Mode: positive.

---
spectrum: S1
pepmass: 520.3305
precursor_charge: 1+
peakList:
  - [89.059, 75, "C4H9O2+"]
  - [133.085, 100, "C6H13O3+"]
  - [134.084, 5]
  - [149.057, 5]
  - [177.111, 27, "C8H17O4+"]
  - [178.112, 6]
  - [215.022, 5]
  - [285.068, 6]
  - [295.152, 6]
  - [337.103, 39]
  - [338.101, 5]
  - [365.125, 6]
  - [371.229, 5]
  - [503.308, 22, "C22H47O12+ (loss of NH3)"]
  - [517.228, 5]
-> [M+NH4]+ of C22H46O12: undecaethylene glycol, OCCOCCOCCOCCOCCOCCOCCOCCOCCOCCOCCO. Confidence 0.94. Observed at 193 s.
Possible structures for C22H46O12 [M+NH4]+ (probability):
- undecaethylene glycol, OCCOCCOCCOCCOCCOCCOCCOCCOCCOCCOCCO 0.94
- not listed 0.06

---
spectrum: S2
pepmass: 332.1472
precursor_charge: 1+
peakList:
  - [105.033, 26, "C7H5O+ benzoyl"]
  - [149.059, 100, "C9H9O2+"]
  - [150.062, 7]
  - [209.115, 3]
-> [M+NH4]+ of C18H18O5: Diethylene glycol dibenzoate, O=C(OCCOCCOC(=O)c1ccccc1)c1ccccc1. Confidence 0.97. Observed at 257 s.
Possible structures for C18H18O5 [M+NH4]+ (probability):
- Diethylene glycol dibenzoate, O=C(OCCOCCOC(=O)c1ccccc1)c1ccccc1 0.97
- not listed 0.03

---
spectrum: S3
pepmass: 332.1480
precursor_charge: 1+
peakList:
  - [105.034, 25, "C7H5O+ benzoyl"]
  - [149.059, 100, "C9H9O2+"]
  - [150.062, 9]
  - [209.115, 5, "C12H17O3+"]
-> [M+NH4]+ of C18H18O5: Diethylene glycol dibenzoate, O=C(OCCOCCOC(=O)c1ccccc1)c1ccccc1. Confidence 0.97. Observed at 261 s.
Possible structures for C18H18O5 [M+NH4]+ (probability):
- Diethylene glycol dibenzoate, O=C(OCCOCCOC(=O)c1ccccc1)c1ccccc1 0.97
- not listed 0.03

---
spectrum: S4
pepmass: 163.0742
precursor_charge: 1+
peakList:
  - [77.040, 19, "C6H5+ (loss of C4H6O2)"]
  - [95.049, 32, "C6H7O+ (loss of C4H4O)"]
  - [96.052, 3]
  - [105.035, 100, "C7H5O+ (loss of C3H6O)"]
  - [106.037, 10]
-> The ion is C10H11O2+. Confidence 0.99. Observed at 266 s.
Possible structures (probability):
- Benzoylacetone, CC(=O)CC(=O)c1ccccc1 as [M+H]+ 0.30
- 2-hydroxypropyl benzoate, CC(O)COC(=O)c1ccccc1 as [M+H-H2O]+ 0.05
- Allyl benzoate, C=CCOC(=O)c1ccccc1 as [M+H]+ 0.04
- not listed 0.61

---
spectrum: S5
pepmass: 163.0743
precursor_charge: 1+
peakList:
  - [77.040, 18, "C6H5+ (loss of C4H6O2)"]
  - [95.049, 28, "C6H7O+ (loss of C4H4O)"]
  - [105.034, 100, "C7H5O+ (loss of C3H6O)"]
  - [106.039, 7]
-> The ion is C10H11O2+. Confidence 1.00. Observed at 267 s.
Possible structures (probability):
- Allyl benzoate, C=CCOC(=O)c1ccccc1 as [M+H]+ 0.20
- Benzoylacetone, CC(=O)CC(=O)c1ccccc1 as [M+H]+ 0.11
- 3-hydroxypropyl benzoate, O=C(OCCCO)c1ccccc1 as [M+H-H2O]+ 0.06
- not listed 0.63

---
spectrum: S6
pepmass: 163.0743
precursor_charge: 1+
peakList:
  - [77.040, 21, "C6H5+ (loss of C4H6O2)"]
  - [95.049, 30, "C6H7O+ (loss of C4H4O)"]
  - [105.035, 100, "C7H5O+ (loss of C3H6O)"]
  - [106.038, 10]
-> The ion is C10H11O2+. Confidence 1.00. Observed at 274 s.
Possible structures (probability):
- Allyl benzoate, C=CCOC(=O)c1ccccc1 as [M+H]+ 0.20
- Benzoylacetone, CC(=O)CC(=O)c1ccccc1 as [M+H]+ 0.11
- 3-hydroxypropyl benzoate, O=C(OCCCO)c1ccccc1 as [M+H-H2O]+ 0.06
- not listed 0.63

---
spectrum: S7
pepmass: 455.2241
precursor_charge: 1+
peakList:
  - [99.045, 6]
  - [105.033, 11, "C7H5O+"]
  - [123.083, 5]
  - [125.094, 6]
  - [149.061, 14]
  - [161.096, 6, "C11H13O+"]
  - [197.010, 8]
  - [211.094, 22]
  - [215.022, 5]
  - [245.138, 6, "C12H21O5+"]
  - [247.128, 7, "C13H20NaO3+"]
  - [267.119, 17]
  - [285.063, 6]
  - [334.094, 6]
  - [383.162, 6, "C17H28NaO8+ (loss of C4H8O)"]
  - [393.145, 5]
  - [452.272, 5]
  - [453.169, 8]
  - [455.225, 100, "C21H36NaO9+ (precursor)"]
-> Ion formula probably C21H36NaO9+. Observed at 290 s.

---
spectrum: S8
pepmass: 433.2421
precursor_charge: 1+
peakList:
  - [81.069, 3]
  - [83.087, 5, "C6H11+"]
  - [97.102, 19, "C7H13+"]
  - [105.032, 6, "C7H5O+"]
  - [107.087, 10, "C8H11+"]
  - [109.101, 4]
  - [125.095, 37, "C8H13O+"]
  - [126.097, 5]
  - [135.079, 9, "C9H11O+"]
  - [149.058, 8, "C9H9O2+"]
  - [153.091, 6, "C9H13O2+"]
  - [171.100, 17, "C9H15O3+"]
  - [189.111, 39, "C9H17O4+"]
  - [209.116, 4, "C12H17O3+"]
  - [215.023, 5]
  - [227.127, 100, "C12H19O4+"]
  - [228.131, 11]
  - [233.076, 3]
  - [235.094, 3]
  - [245.138, 64, "C12H21O5+"]
  - [246.144, 7]
  - [313.102, 4]
  - [377.225, 3]
  - [397.220, 17, "C21H33O7+ (loss of 2 H2O)"]
  - [415.228, 21, "C21H35O8+ (loss of H2O)"]
  - [416.239, 7]
  - [431.210, 5]
  - [431.298, 4]
-> Ion formula probably C21H37O9+. Observed at 291 s.

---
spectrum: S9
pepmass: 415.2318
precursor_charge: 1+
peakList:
  - [83.085, 22, "C6H11+"]
  - [93.072, 5]
  - [97.102, 62, "C7H13+"]
  - [99.044, 5, "C5H7O2+"]
  - [105.035, 10]
  - [105.071, 6, "C8H9+"]
  - [107.085, 20, "C8H11+"]
  - [109.100, 7, "C8H13+"]
  - [111.080, 5, "C7H11O+"]
  - [125.095, 100, "C8H13O+"]
  - [126.099, 11]
  - [135.079, 12, "C9H11O+"]
  - [141.095, 5]
  - [143.108, 17]
  - [149.060, 12, "C9H9O2+"]
  - [153.090, 13, "C9H13O2+"]
  - [171.101, 36, "C9H15O3+"]
  - [189.112, 50, "C9H17O4+"]
  - [227.127, 66, "C12H19O4+"]
  - [228.131, 9]
  - [235.131, 5, "C14H19O3+"]
  - [261.109, 6]
  - [397.230, 6]
  - [415.233, 31, "C21H35O8+ (precursor)"]
-> The ion is C21H35O8+. Confidence 0.96. Observed at 293 s.

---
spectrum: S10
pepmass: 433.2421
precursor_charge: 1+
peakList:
  - [83.087, 7, "C6H11+"]
  - [97.102, 20, "C7H13+"]
  - [98.104, 3]
  - [107.085, 7, "C8H11+"]
  - [125.095, 48, "C8H13O+"]
  - [126.098, 4]
  - [135.080, 5, "C9H11O+"]
  - [143.106, 5, "C8H15O2+"]
  - [153.090, 6, "C9H13O2+"]
  - [171.101, 22, "C9H15O3+"]
  - [189.111, 35, "C9H17O4+"]
  - [190.113, 3]
  - [227.127, 100, "C12H19O4+"]
  - [228.130, 10]
  - [245.137, 50, "C12H21O5+"]
  - [246.142, 7]
  - [397.222, 10, "C21H33O7+ (loss of 2 H2O)"]
  - [415.231, 15, "C21H35O8+ (loss of H2O)"]
-> Ion formula probably C21H37O9+. Observed at 293 s.

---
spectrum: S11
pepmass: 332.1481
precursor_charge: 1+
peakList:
  - [105.033, 25, "C7H5O+ benzoyl"]
  - [106.038, 3]
  - [149.059, 100, "C9H9O2+"]
  - [150.062, 10]
  - [215.021, 4]
-> [M+NH4]+ of C18H18O5: Diethylene glycol dibenzoate, O=C(OCCOCCOC(=O)c1ccccc1)c1ccccc1. Likely class: Benzene and substituted derivatives. Confidence 0.97. Observed at 333 s.
Possible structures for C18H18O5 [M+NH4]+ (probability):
- Diethylene glycol dibenzoate, O=C(OCCOCCOC(=O)c1ccccc1)c1ccccc1 0.97
- not listed 0.03

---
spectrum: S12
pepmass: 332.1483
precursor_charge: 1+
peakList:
  - [105.033, 33, "C7H5O+ benzoyl"]
  - [106.036, 3]
  - [149.059, 100, "C9H9O2+"]
  - [150.062, 12]
  - [215.020, 4]
-> [M+NH4]+ of C18H18O5: Diethylene glycol dibenzoate, O=C(OCCOCCOC(=O)c1ccccc1)c1ccccc1. Likely class: Benzene and substituted derivatives. Confidence 0.97. Observed at 334 s.
Possible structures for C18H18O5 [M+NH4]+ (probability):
- Diethylene glycol dibenzoate, O=C(OCCOCCOC(=O)c1ccccc1)c1ccccc1 0.97
- not listed 0.03

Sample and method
Source: Homo sapiens
Acquired on: maXis
Study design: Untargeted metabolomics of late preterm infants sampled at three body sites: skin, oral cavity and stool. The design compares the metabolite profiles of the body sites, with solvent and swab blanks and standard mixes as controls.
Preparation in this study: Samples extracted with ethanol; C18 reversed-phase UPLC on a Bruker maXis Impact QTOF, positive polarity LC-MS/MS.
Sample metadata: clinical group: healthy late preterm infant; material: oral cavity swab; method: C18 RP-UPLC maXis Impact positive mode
